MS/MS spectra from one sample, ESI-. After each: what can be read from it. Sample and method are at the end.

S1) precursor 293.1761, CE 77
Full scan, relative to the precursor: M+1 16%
Dominant (over 20%): 220.147 [C14H20O2-•] / 221.155 [C14H21O2- (C3H4O2 lost)] / 236.105 [C13H16O4-•]
Intermediate (5 to 20%): 184.793 / 192.116 [C12H16O2-•]
What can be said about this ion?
Likely formula C17H26O4 ([M-H]-, ion C17H25O4-). Eluted at 9.5 min.
Ranked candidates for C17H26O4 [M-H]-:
  CC(C)(C)C1=CC(O)(CCC(=O)O)C=C(C(C)(C)C)C1=O: 0.36
  CCOC(=O)C1=CC(O)(C(C)(C)C)C(=O)C(C(C)(C)C)=C1: 0.04
  (3,5-ditert-butyl-4-hydroxyphenyl) 3-hydroxypropanoate, CC(C)(C)c1cc(OC(=O)CCO)cc(C(C)(C)C)c1O: 0.04
  other: 0.56

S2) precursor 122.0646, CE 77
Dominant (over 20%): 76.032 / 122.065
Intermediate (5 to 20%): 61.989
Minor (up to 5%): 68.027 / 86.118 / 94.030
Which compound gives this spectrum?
Unassigned. Eluted at 9.5 min.

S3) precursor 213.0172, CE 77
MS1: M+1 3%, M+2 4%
Dominant (over 20%): 78.959 [O3P-] / 152.996 [C3H6O5P- (C2H4O2 lost)]
Intermediate (5 to 20%): 57.087 / 59.014 [C2H3O2-] / 105.892 / 166.206
Best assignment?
Ion formula C5H10O7P-; adduct and structure open. Likely class: Glycerophospholipids. Eluted at 9.5 min.

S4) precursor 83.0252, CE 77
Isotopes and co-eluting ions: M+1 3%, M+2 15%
Dominant (over 20%): 41.015 / 83.025 [C3H3N2O- precursor]
Intermediate (5 to 20%): 40.007 / 68.002 [C2N2O-•]
Minor (up to 5%): 40.019 [C2H2N- (HNCO lost)] / 41.989
Identity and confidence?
Likely formula C3H4N2O ([M-H]-, ion C3H3N2O-). Eluted at 9.5 min.
Ranked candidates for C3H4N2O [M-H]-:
  N-cyanoacetamide, CC(=O)NC#N: 0.43
  other: 0.57

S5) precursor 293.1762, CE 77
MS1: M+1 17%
Dominant (over 20%): 220.147 [C14H20O2-•] / 221.155 [C14H21O2- (C3H4O2 lost)] / 236.106 [C13H16O4-•]
Intermediate (5 to 20%): 151.891 / 192.116 [C12H16O2-•]
What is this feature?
Precursor ion composition C17H25O4-; no structure assigned. Eluted at 9.5 min.

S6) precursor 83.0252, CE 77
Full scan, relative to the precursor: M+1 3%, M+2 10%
Dominant (over 20%): 41.015 / 83.025 [C3H3N2O- precursor]
Intermediate (5 to 20%): 40.007 / 68.002 [C2N2O-•]
Minor (up to 5%): 58.065 / 70.063
Annotation?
Likely formula C3H4N2O ([M-H]-, ion C3H3N2O-). Eluted at 9.6 min.
Ranked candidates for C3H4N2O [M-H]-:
  N-cyanoacetamide, CC(=O)NC#N: 0.43
  other: 0.57

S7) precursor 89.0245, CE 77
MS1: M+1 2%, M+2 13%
Dominant (over 20%): 43.019 [C2H3O- (CH2O2 lost)] / 89.025 [C3H5O3- precursor]
Intermediate (5 to 20%): 48.928 / 59.014 [C2H3O2- (CH2O lost)] / 66.072
What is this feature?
Ion formula C3H5O3-; adduct and structure open. Eluted at 9.6 min.

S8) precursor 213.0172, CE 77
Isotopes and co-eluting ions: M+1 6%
Dominant (over 20%): 78.959 [O3P-] / 152.996 [C3H6O5P- (C2H4O2 lost)]
Intermediate (5 to 20%): 58.907 / 59.014 [C2H3O2-] / 91.003 [C2H3O4-]
Best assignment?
Ion formula C5H10O7P-; adduct and structure open. Likely class: Glycerophospholipids. Eluted at 9.6 min.

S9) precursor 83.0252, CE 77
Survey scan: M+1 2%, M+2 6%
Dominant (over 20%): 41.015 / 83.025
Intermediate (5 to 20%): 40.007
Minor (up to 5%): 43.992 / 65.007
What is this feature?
Ion formula C3H3N2O-; adduct and structure open. Eluted at 9.6 min.

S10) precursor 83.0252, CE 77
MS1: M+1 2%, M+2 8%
Dominant (over 20%): 41.015 / 83.025 [C3H3N2O- precursor]
Intermediate (5 to 20%): 40.007 / 68.002 [C2N2O-•]
Which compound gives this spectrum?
Likely formula C3H4N2O ([M-H]-, ion C3H3N2O-). Eluted at 9.7 min.
Ranked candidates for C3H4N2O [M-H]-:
  N-cyanoacetamide, CC(=O)NC#N: 0.43
  other: 0.57

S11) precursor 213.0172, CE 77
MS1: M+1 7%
Dominant (over 20%): 78.959 [O3P-] / 152.997 [C3H6O5P- (C2H4O2 lost)]
Intermediate (5 to 20%): 187.950 / 192.813 / 201.882
Identity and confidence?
Ion formula C5H10O7P-; adduct and structure open. Eluted at 9.7 min.

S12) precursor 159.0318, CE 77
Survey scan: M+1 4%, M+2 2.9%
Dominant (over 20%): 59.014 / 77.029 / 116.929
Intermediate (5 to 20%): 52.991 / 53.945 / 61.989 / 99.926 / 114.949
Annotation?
Not annotated. Eluted at 9.8 min.

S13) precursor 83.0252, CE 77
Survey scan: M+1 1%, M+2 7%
Dominant (over 20%): 41.015 / 83.025 [C3H3N2O- precursor]
Intermediate (5 to 20%): 40.007 / 41.999 [CNO- (C2H3N lost)] / 68.002 [C2N2O-•]
Minor (up to 5%): 73.967
Best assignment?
Likely formula C3H4N2O ([M-H]-, ion C3H3N2O-). Eluted at 9.8 min.
Ranked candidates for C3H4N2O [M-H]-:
  N-cyanoacetamide, CC(=O)NC#N: 0.43
  other: 0.57

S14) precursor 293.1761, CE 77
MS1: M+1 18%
Dominant (over 20%): 220.147 [C14H20O2-•] / 221.156 [C14H21O2- (C3H4O2 lost)] / 236.106 [C13H16O4-•]
Best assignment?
Likely formula C17H26O4 ([M-H]-, ion C17H25O4-). Eluted at 9.8 min.
Ranked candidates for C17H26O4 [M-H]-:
  CC(C)(C)C1=CC(O)(CCC(=O)O)C=C(C(C)(C)C)C1=O: 0.37
  CCOC(=O)C1=CC(O)(C(C)(C)C)C(=O)C(C(C)(C)C)=C1: 0.04
  (3,5-ditert-butyl-4-hydroxyphenyl) 3-hydroxypropanoate, CC(C)(C)c1cc(OC(=O)CCO)cc(C(C)(C)C)c1O: 0.04
  other: 0.55

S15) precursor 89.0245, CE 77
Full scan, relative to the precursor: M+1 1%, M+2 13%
Dominant (over 20%): 43.019 [C2H3O- (CH2O2 lost)] / 89.025 [C3H5O3- precursor]
Intermediate (5 to 20%): 61.073 / 71.027
What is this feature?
Ion formula C3H5O3-; adduct and structure open. Eluted at 9.8 min.

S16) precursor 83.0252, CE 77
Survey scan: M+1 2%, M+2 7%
Dominant (over 20%): 41.015 / 83.025 [C3H3N2O- precursor]
Intermediate (5 to 20%): 68.002 [C2N2O-•]
Minor (up to 5%): 40.007 / 42.054
What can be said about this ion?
Likely formula C3H4N2O ([M-H]-, ion C3H3N2O-). Eluted at 9.8 min.
Ranked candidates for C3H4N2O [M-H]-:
  N-cyanoacetamide, CC(=O)NC#N: 0.43
  other: 0.57

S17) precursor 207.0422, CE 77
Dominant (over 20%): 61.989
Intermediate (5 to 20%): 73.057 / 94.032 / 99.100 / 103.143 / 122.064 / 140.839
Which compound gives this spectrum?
Unassigned. Eluted at 9.9 min.

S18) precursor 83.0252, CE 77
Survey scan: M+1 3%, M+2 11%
Dominant (over 20%): 41.015 / 83.025 [C3H3N2O- precursor]
Intermediate (5 to 20%): 41.999 [CNO- (C2H3N lost)] / 55.990 / 68.002 [C2N2O-•]
Minor (up to 5%): 44.018 / 69.954
Annotation?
Likely formula C3H4N2O ([M-H]-, ion C3H3N2O-). Eluted at 9.9 min.
Ranked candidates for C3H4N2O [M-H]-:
  N-cyanoacetamide, CC(=O)NC#N: 0.43
  other: 0.57

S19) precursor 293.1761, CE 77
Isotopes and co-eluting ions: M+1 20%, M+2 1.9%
Dominant (over 20%): 220.146 [C14H20O2-•] / 221.155 [C14H21O2- (C3H4O2 lost)] / 236.105 [C13H16O4-•]
Intermediate (5 to 20%): 62.045 / 71.014 [C3H3O2-] / 289.323
What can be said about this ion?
Likely formula C17H26O4 ([M-H]-, ion C17H25O4-). Eluted at 10.0 min.
Ranked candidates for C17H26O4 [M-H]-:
  CC(C)(C)C1=CC(O)(CCC(=O)O)C=C(C(C)(C)C)C1=O: 0.36
  CCOC(=O)C1=CC(O)(C(C)(C)C)C(=O)C(C(C)(C)C)=C1: 0.04
  (3,5-ditert-butyl-4-hydroxyphenyl) 3-hydroxypropanoate, CC(C)(C)c1cc(OC(=O)CCO)cc(C(C)(C)C)c1O: 0.04
  other: 0.56

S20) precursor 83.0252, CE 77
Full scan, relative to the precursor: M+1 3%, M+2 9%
Dominant (over 20%): 41.015 / 83.025 [C3H3N2O- precursor]
Intermediate (5 to 20%): 40.007
Minor (up to 5%): 68.002 [C2N2O-•]
Annotation?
Likely formula C3H4N2O ([M-H]-, ion C3H3N2O-). Eluted at 10.0 min.
Ranked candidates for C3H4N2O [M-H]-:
  N-cyanoacetamide, CC(=O)NC#N: 0.43
  other: 0.57

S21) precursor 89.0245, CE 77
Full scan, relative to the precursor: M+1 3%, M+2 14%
Dominant (over 20%): 43.019 [C2H3O- (CH2O2 lost)] / 89.025 [C3H5O3- precursor]
Intermediate (5 to 20%): 41.003 [C2HO- (CH4O2 lost)] / 76.018
What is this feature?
Ion formula C3H5O3-; adduct and structure open. Eluted at 10.1 min.

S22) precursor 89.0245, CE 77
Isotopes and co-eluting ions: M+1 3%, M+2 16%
Dominant (over 20%): 43.019 [C2H3O- (CH2O2 lost)] / 89.025 [C3H5O3- precursor]
Intermediate (5 to 20%): 41.003 [C2HO- (CH4O2 lost)] / 51.908
Identity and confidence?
Ion formula C3H5O3-; adduct and structure open. Eluted at 10.1 min.

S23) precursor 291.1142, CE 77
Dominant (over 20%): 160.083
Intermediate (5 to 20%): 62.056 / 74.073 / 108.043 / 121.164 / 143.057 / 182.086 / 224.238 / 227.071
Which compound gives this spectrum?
No confident match or formula. Eluted at 10.2 min.

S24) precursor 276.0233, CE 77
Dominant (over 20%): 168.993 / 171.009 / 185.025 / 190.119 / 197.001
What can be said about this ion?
No confident match or formula. Eluted at 10.3 min.

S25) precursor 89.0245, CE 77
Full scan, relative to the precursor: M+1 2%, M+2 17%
Dominant (over 20%): 43.019 [C2H3O- (CH2O2 lost)] / 89.025 [C3H5O3- precursor]
Intermediate (5 to 20%): 41.003 [C2HO- (CH4O2 lost)]
What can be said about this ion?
Ion formula C3H5O3-; adduct and structure open. Eluted at 10.4 min.

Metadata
Species: Escherichia coli
Instrument: Thermo Orbitrap Exploris 240
Time: 0 h
Material: bacterial cell pellet
Strain: clinical isolate
Dose: 4x MIC
Data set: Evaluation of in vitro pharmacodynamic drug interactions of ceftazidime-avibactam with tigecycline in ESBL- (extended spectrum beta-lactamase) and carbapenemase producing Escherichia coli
